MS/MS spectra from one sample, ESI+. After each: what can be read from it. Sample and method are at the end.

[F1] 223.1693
223.1689: 43 <C14H23O2+ precursor>, 205.1582: 13 <C14H21O+>, 187.1476: 7 <C14H19+>, 177.1626: 6, 163.1477: 39 <C12H19+>, 161.1321: 5 <C12H17+>, 138.0912: 9, 135.1161: 4 <C10H15+>, 123.1167: 21 <C9H15+>, 121.1012: 12 <C9H13+>, 111.0801: 4 <C7H11O+>, 109.1011: 39 <C8H13+>, 107.0854: 41 <C8H11+>, 95.0854: 100 <C7H11+>, 93.0699: 10 <C7H9+>, 83.0856: 4 <C6H11+>, 81.0700: 47 <C6H9+>, 67.0545: 12 <C5H7+>
Assignment: The ion is C14H23O2+. Estimated probability 1.00. Elutes at 2.6 min.

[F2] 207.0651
207.0651: 100 <C11H11O4+ precursor>, 190.1224: 21, 163.0389: 56 <C9H7O3+>, 145.0285: 7 <C9H5O2+>, 135.0435: 4 <C8H7O2+>, 120.0812: 3, 91.0542: 5 <C7H7+>, 72.0810: 11, 55.0183: 4 <C3H3O+>
Assignment: The ion is C11H11O4+. Estimated probability 1.00. Elutes at 1.2 min.

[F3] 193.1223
193.1221: 100 <C12H17O2+ precursor>, 175.1117: 4 <C12H15O+>, 165.1273: 9 <C11H17O+>, 151.1113: 1, 149.0958: 2, 147.1165: 3 <C11H15+>, 137.0960: 14 <C9H13O+>, 119.0853: 3 <C9H11+>, 109.0647: 60 <C7H9O+>, 105.0698: 2, 97.0648: 1, 95.0855: 2, 95.0491: 3 <C6H7O+>, 93.0698: 1, 91.0542: 3 <C7H7+>, 81.0699: 2, 79.0543: 2, 57.0339: 12 <C3H5O+>
Assignment: The ion is C12H17O2+. Estimated probability 1.00. Elutes at 3.2 min.

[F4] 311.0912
311.0906: 59 <C18H15O5+ precursor>, 293.0824: 6, 265.0860: 26 <C17H13O3+>, 249.0901: 5 <C17H13O2+>, 247.0753: 100 <C17H11O2+>, 237.0919: 5 <C16H13O2+>, 211.0746: 9 <C14H11O2+>, 166.9524: 4, 121.1007: 3, 109.1014: 4, 107.0493: 10 <C7H7O+>, 99.8799: 3, 94.1142: 3, 56.0808: 3
Assignment: Ion C18H15O5+, likely [M+H]+ of C18H14O5; structure open. Estimated probability 0.95. Elutes at 3.2 min.

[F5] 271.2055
271.2053: 100 <C19H27O+ precursor>, 253.1952: 37 <C19H25+>, 243.2116: 9, 225.1632: 8 <C17H21+>, 213.1633: 12 <C16H21+>, 211.1484: 6 <C16H19+>, 197.1320: 6 <C15H17+>, 183.0435: 6, 157.1010: 9 <C12H13+>, 151.0387: 10, 147.1168: 9 <C11H15+>, 145.1018: 7 <C11H13+>, 143.0853: 6 <C11H11+>, 131.0854: 10 <C10H11+>, 119.0856: 6 <C9H11+>, 117.0698: 6 <C9H9+>, 107.0857: 8 <C8H11+>, 95.0855: 15 <C7H11+>
Assignment: The ion is C19H27O+. Estimated probability 1.00. Elutes at 3.0 min.

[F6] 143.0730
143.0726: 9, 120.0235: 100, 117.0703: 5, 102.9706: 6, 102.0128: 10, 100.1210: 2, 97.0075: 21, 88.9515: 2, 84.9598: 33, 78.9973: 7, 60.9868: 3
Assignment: Unknown. Elutes at 1.2 min.

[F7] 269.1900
269.1896: 100 <C19H25O+ precursor>, 251.1784: 12 <C19H23+>, 241.1955: 10 <C18H25+>, 225.1635: 4 <C17H21+>, 223.1487: 8 <C17H19+>, 213.1633: 7 <C16H21+>, 211.1477: 16 <C16H19+>, 209.1327: 8 <C16H17+>, 171.1165: 8 <C13H15+>, 161.1323: 4 <C12H17+>, 159.1163: 4 <C12H15+>, 155.0858: 6 <C12H11+>, 145.1012: 6 <C11H13+>, 119.0855: 5 <C9H11+>, 93.0704: 4 <C7H9+>, 81.0703: 5 <C6H9+>, 67.0547: 4 <C5H7+>
Assignment: The ion is C19H25O+. Estimated probability 1.00. Elutes at 3.1 min.

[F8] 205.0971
188.0704: 100 <C11H10NO2+>, 159.0912: 8 <C10H11N2+>, 146.0601: 67 <C9H8NO+>, 144.0806: 13 <C10H10N+>, 118.0647: 8 <C8H8N+>
Assignment: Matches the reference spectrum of Tryptophan. Formula C11H12N2O2, ion [M+H]+, structure NC(Cc1c[nH]c2ccccc12)C(=O)O. Ambiguous: O=C(O)CNCc1c[nH]c2ccccc12 fits too. Class: Organoheterocyclic compounds > Indoles and derivatives. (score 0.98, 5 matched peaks). Elutes at 0.8 min.

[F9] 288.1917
288.1914: 100 <C13H26N3O4+ precursor>, 283.8253: 3, 270.1809: 20 <C13H24N3O3+>, 252.1707: 4 <C13H22N3O2+>, 234.1599: 7 <C13H20N3O+>, 227.1417: 2, 210.1487: 9 <C12H20NO2+>, 193.1229: 3 <C12H17O2+>, 182.1540: 4 <C11H20NO+>, 182.0730: 3, 90.9762: 5, 60.0559: 11, 51.0311: 2
Assignment: Ion C13H26N3O4+, likely [M+H]+ of C13H25N3O4; structure open. Estimated probability 0.84. Elutes at 2.6 min.

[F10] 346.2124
346.2159: 6 <C19H28N3O3+ precursor>, 325.1790: 5, 313.8802: 5, 272.7329: 5, 261.1605: 25 <C15H21N2O2+>, 221.0711: 6, 178.1229: 27 <C11H16NO+>, 176.1068: 100 <C11H14NO+>, 152.1068: 70 <C9H14NO+>, 150.0914: 37 <C9H12NO+>, 138.0917: 7 <C8H12NO+>, 126.0911: 25 <C7H12NO+>, 124.0758: 35 <C7H10NO+>, 98.0592: 5 <C5H8NO+>, 90.9221: 4, 84.0445: 7 <C4H6NO+>, 82.0816: 4, 73.9164: 4
Assignment: Tentative composition C19H28N3O3+. Estimated probability 0.60. Elutes at 2.5 min.

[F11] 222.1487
222.1488: 100 <C13H20NO2+ precursor>, 122.0964: 50 <C8H12N+>, 119.0493: 4 <C8H7O+>, 101.0596: 13 <C5H9O2+>, 83.0494: 4 <C5H7O+>, 72.9407: 3, 55.0547: 7 <C4H7+>
Assignment: The ion is C13H20NO2+. Estimated probability 1.00. Elutes at 1.5 min.

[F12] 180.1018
174.9847: 7, 152.0161: 7, 120.0807: 100 <C8H10N+>
Assignment: Ion C10H14NO2+, likely [M+H]+ of C10H13NO2; structure open. Estimated probability 0.98. Elutes at 1.2 min.
Structure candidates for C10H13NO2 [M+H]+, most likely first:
  Methyl l-phenylalaninate, COC(=O)C(N)Cc1ccccc1: 0.27
  none of these: 0.73

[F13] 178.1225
178.1217: 100 <C11H16NO+ precursor>, 165.8365: 4, 119.0492: 47 <C8H7O+>, 91.0542: 20 <C7H7+>, 78.9081: 4, 69.0207: 4, 58.0655: 19 <C3H8N+>
Assignment: The ion is C11H16NO+. Estimated probability 1.00. Elutes at 2.0 min.
Structure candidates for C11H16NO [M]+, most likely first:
  (3-formylphenyl)methyl-trimethylazanium, C[N+](C)(C)Cc1cccc(C=O)c1: 0.34
  (2-formylphenyl)methyl-trimethylazanium, C[N+](C)(C)Cc1ccccc1C=O: 0.27
  trimethyl(phenacyl)azanium, C[N+](C)(C)CC(=O)c1ccccc1: 0.16
  (4-formylphenyl)methyl-trimethylazanium, C[N+](C)(C)Cc1ccc(C=O)cc1: 0.04
  none of these: 0.19

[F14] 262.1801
262.1796: 27 <C16H24NO2+ precursor>, 204.1378: 10 <C13H18NO+>, 186.1278: 17 <C13H16N+>, 180.1492: 10, 140.1068: 100 <C8H14NO+>, 82.0653: 43 <C5H8N+>
Assignment: The ion is C16H24NO2+. Estimated probability 0.99. Elutes at 2.8 min.

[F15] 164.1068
164.1069: 13 <C10H14NO+ precursor>, 140.0704: 3, 137.0792: 2, 136.0756: 100 <C8H10NO+>, 131.9741: 2, 129.0901: 1, 113.9636: 4, 108.1285: 1, 108.0813: 1, 100.0243: 2, 93.0698: 3, 91.0542: 3, 86.0601: 4 <C4H8NO+>, 79.0542: 2, 69.0335: 2, 53.0388: 1
Assignment: The ion is C10H14NO+. Estimated probability 0.99. Elutes at 2.9 min.

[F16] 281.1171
281.1170: 100 <C18H17O3+ precursor>, 279.1021: 1, 263.1065: 33 <C18H15O2+>, 253.1239: 2, 245.0952: 2, 239.1065: 9 <C16H15O2+>, 237.0908: 2, 235.1118: 3 <C17H15O+>, 221.0956: 3, 187.0752: 31 <C12H11O2+>, 175.0753: 2, 161.0596: 19 <C10H9O2+>, 159.0803: 5 <C11H11O+>, 158.1542: 1, 145.0646: 17 <C10H9O+>, 133.0647: 27 <C9H9O+>, 121.0277: 1, 107.0491: 83 <C7H7O+>
Assignment: The ion is C18H17O3+. Estimated probability 1.00. Elutes at 3.3 min.

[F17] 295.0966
295.0961: 95 <C18H15O4+ precursor>, 277.0854: 100 <C18H13O3+>, 267.1022: 14 <C17H15O3+>, 253.0855: 50 <C16H13O3+>, 249.0908: 22 <C17H13O2+>, 249.0548: 8 <C16H9O3+>, 211.0749: 34 <C14H11O2+>, 131.0156: 6, 128.8928: 6, 121.0285: 22 <C7H5O2+>, 74.9924: 5, 70.9221: 4
Assignment: The ion is C18H15O4+. Estimated probability 1.00. Elutes at 3.2 min.

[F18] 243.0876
243.0875: 100 <C12H11N4O2+ precursor>, 218.0924: 1, 216.0766: 16 <C11H10N3O2+>, 200.0816: 5 <C11H10N3O+>, 198.0658: 2 <C11H8N3O+>, 190.0977: 1, 174.1028: 1, 172.0867: 18 <C10H10N3+>, 145.0759: 1
Assignment: [M+H]+, C12H10N4O2, Cc1cc2nc3[nH]c(=O)[nH]c(=O)c3nc2cc1C, lumichrome [level 2]. (Organoheterocyclic compounds > Pteridines and derivatives). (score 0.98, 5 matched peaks). Elutes at 3.3 min.

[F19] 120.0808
120.0807: 100 <C8H10N+ precursor>, 118.0654: 1, 103.0541: 31 <C8H7+>, 102.0128: 1, 100.9204: 1, 100.8729: 1, 97.0076: 20, 93.0698: 10 <C7H9+>, 91.0541: 2 <C7H7+>, 84.9601: 1, 78.9971: 3, 60.9866: 1
Assignment: The ion is C8H10N+. Estimated probability 1.00. Elutes at 2.4 min.

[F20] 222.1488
222.1487: 100 <C13H20NO2+ precursor>, 178.1228: 2, 177.2144: 1, 122.0963: 52 <C8H12N+>, 101.0597: 10 <C5H9O2+>, 100.0757: 2, 84.0808: 3 <C5H10N+>, 83.0491: 3 <C5H7O+>, 80.9894: 1, 59.0495: 1, 58.0656: 2, 55.0547: 8 <C4H7+>
Assignment: The ion is C13H20NO2+. Estimated probability 1.00. Elutes at 1.1 min.

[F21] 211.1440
211.1439: 71 <C11H19N2O2+ precursor>, 170.8885: 7, 126.0912: 100 <C7H12NO+>, 113.8422: 6, 98.0600: 12 <C5H8NO+>
Assignment: Ion C11H19N2O2+, likely [M+H]+ of C11H18N2O2; structure open. Class: Carboxylic acids and derivatives. Estimated probability 0.91. Elutes at 1.7 min.
Structure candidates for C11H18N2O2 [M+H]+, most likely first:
  C=C(C)C(=O)NCCCNC(=O)C(=C)C: 0.22
  1-[3-(2-oxopyrrolidin-1-yl)propyl]pyrrolidin-2-one, O=C1CCCN1CCCN1CCCC1=O: 0.04
  none of these: 0.74

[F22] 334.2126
316.1900: 5, 249.1595: 23 <C14H21N2O2+>, 243.7948: 2, 218.1539: 8 <C14H20NO+>, 212.1278: 30 <C11H18NO3+>, 209.1280: 27 <C11H17N2O2+>, 200.1433: 3, 164.1068: 100 <C10H14NO+>, 136.1120: 2, 124.0755: 79 <C7H10NO+>, 98.0964: 5 <C6H12N+>, 98.0599: 14 <C5H8NO+>, 96.0806: 25 <C6H10N+>, 86.0601: 6 <C4H8NO+>
Assignment: Ion C18H28N3O3+, likely [M+H]+ of C18H27N3O3; structure open. Estimated probability 0.90. Elutes at 2.8 min.
Structure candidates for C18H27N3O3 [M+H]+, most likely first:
  O=C1CCCN1C=CCC(CCN1CCCC1=O)N1CCCC1=O (in silico): 0.07
  O=C1CCCN1C1CC(N2CCCC2=O)CC(N2CCCC2=O)C1 (in silico): 0.03
  none of these: 0.90

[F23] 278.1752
278.1751: 33 <C16H24NO3+ precursor>, 261.1590: 6, 260.1648: 11 <C16H22NO2+>, 204.0435: 1, 156.1019: 100 <C8H14NO2+>, 142.1224: 1, 132.0805: 2, 96.0807: 10 <C6H10N+>, 84.0807: 1
Assignment: Ion C16H24NO3+, likely [M+H]+ of C16H23NO3; structure open. Estimated probability 0.99. Elutes at 2.5 min.
Structure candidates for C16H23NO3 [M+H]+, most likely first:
  CN1C(CC(=O)O)CCCC1CC(O)c1ccccc1 (in silico): 0.17
  none of these: 0.83

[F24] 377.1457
377.1452: 90 <C17H21N4O6+ precursor>, 359.1329: 5, 243.0875: 100 <C12H11N4O2+ (*n1c2nc(=O)[nH]c(=O)c-2nc2cc(C)c(C)cc21)>, 216.0770: 4 <C11H10N3O2+>, 208.0991: 1, 200.0817: 3 <C11H10N3O+>, 172.0869: 7 <C10H10N3+>, 126.1688: 1, 117.0545: 2 <C5H9O3+>, 99.0439: 6 <C5H7O2+>, 81.0336: 4 <C5H5O+>, 75.0442: 4 <C3H7O2+>, 73.0284: 1 <C3H5O2+>, 71.0493: 5 <C4H7O+>, 71.0128: 2 <C3H3O2+>, 69.0338: 11 <C4H5O+>, 61.0287: 2 <C2H5O2+>, 57.0339: 7 <C3H5O+>
Assignment: C17H20N4O6, seen as [M+H]+. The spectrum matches Riboflavin, Cc1cc2nc3c(=O)[nH]c(=O)nc-3n(CC(O)C(O)C(O)CO)c2cc1C (MSI level 2). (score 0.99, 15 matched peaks). Elutes at 2.5 min.

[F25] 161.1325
161.1323: 100 <C12H17+ precursor>, 144.0528: 4, 138.0336: 4, 133.1013: 23 <C10H13+>, 119.0853: 42 <C9H11+>, 105.0698: 57 <C8H9+>, 95.0855: 5 <C7H11+>, 93.0695: 6 <C7H9+>, 91.0544: 8 <C7H7+>, 81.9928: 4, 81.0699: 13 <C6H9+>, 67.0544: 8 <C5H7+>, 55.0547: 6 <C4H7+>
Assignment: The ion is C12H17+. Estimated probability 0.99. Elutes at 2.9 min.

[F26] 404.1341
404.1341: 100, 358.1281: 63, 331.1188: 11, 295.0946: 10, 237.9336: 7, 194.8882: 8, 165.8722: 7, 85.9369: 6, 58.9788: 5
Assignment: Unassigned. Elutes at 3.2 min.

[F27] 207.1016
163.0388: 100 <C9H7O3+>, 137.0596: 46 <C8H9O2+>, 111.0440: 22 <C6H7O2+>, 110.1048: 8, 109.0648: 22 <C7H9O+>, 99.0446: 11 <C5H7O2+>, 93.9384: 9, 81.0700: 14 <C6H9+>, 79.0542: 14 <C6H7+>, 61.9963: 8, 55.0183: 37 <C3H3O+>
Assignment: The ion is C12H15O3+. Estimated probability 0.99. Elutes at 0.9 min.

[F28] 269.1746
269.1741: 100 <C15H25O4+ precursor>, 251.1634: 29 <C15H23O3+>, 233.1534: 61 <C15H21O2+>, 215.1431: 25 <C15H19O+>, 205.1585: 19 <C14H21O+>, 193.1218: 24 <C12H17O2+>, 191.1426: 29 <C13H19O+>, 187.1476: 22 <C14H19+>, 179.1065: 33 <C11H15O2+>, 173.1319: 30 <C13H17+>, 151.1115: 28 <C10H15O+>, 135.0801: 33 <C9H11O+>, 133.1008: 24 <C10H13+>, 109.1011: 18 <C8H13+>, 107.0853: 23 <C8H11+>, 95.0855: 28 <C7H11+>, 93.0697: 22 <C7H9+>, 81.0699: 28 <C6H9+>
Assignment: Ion C15H25O4+, likely [M+H]+ of C15H24O4; structure open. Estimated probability 0.89. Elutes at 2.4 min.
Structure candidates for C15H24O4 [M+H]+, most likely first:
  Deoxydihydro-artemisinin, CC1CCC2C(C)C(O)OC3OC4(C)CCC1C32O4: 0.10
  CC1CCC2C(C)COC3OC4(C)CCC1C32OO4: 0.03
  none of these: 0.87

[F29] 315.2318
315.2317: 17 <C21H31O2+ precursor>, 297.2209: 21 <C21H29O+>, 297.1841: 15, 287.2014: 14 <C19H27O2+>, 285.1849: 12 <C19H25O2+>, 269.1896: 100 <C19H25O+>, 269.1546: 11, 251.1791: 48 <C19H23+>, 241.1950: 14 <C18H25+>, 223.1480: 15, 213.1638: 10 <C16H21+>, 211.1477: 30 <C16H19+>, 209.1324: 20, 195.1165: 14, 171.1168: 15 <C13H15+>, 159.1169: 14 <C12H15+>, 155.0851: 19 <C12H11+>, 105.0696: 10 <C8H9+>
Assignment: The ion is C21H31O2+. Class: Steroids and steroid derivatives. Estimated probability 1.00. Elutes at 3.1 min.

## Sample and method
Source given for the study: environmental samples
MS platform: Q Exactive
Method: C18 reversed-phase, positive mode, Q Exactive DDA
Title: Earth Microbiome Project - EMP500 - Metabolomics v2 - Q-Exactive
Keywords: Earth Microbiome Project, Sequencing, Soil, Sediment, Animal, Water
